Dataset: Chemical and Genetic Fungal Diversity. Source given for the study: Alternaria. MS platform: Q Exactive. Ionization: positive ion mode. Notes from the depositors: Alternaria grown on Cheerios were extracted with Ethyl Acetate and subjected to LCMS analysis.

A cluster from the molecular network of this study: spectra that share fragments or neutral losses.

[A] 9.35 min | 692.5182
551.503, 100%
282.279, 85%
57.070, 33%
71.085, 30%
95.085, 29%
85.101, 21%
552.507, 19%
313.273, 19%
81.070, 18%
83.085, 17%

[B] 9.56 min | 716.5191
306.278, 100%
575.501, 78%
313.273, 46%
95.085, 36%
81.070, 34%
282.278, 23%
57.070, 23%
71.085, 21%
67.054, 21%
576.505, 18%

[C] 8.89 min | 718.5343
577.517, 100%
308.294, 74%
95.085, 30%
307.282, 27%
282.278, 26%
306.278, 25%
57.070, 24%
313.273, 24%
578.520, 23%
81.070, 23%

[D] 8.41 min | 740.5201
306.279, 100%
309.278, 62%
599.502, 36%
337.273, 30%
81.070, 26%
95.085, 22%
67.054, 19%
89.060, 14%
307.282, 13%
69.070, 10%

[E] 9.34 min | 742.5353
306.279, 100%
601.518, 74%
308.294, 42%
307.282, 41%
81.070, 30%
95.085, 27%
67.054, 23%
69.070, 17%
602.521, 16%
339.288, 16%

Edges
C - B: 2.015 (+H2)
E - B: 26.016 (+C2H2)
D - B: 24.001 (+C2)
C - A: 26.016 (+C2H2)

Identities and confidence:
B: Level 3: PE 34:2 | C39H74NO8P | [M+H]+.
C: PE 34:1, C39H76NO8P, [M+H]+; phosphatidylethanolamine by its class-specific fragments.
E: Level 3: PE 36:3 | C41H76NO8P | [M+H]+.
D: PE 36:4, C41H74NO8P, [M+H]+; phosphatidylethanolamine by its class-specific fragments.
A: [M+H]+ of PE 32:0, C37H74NO8P (rule-based lipid annotation).
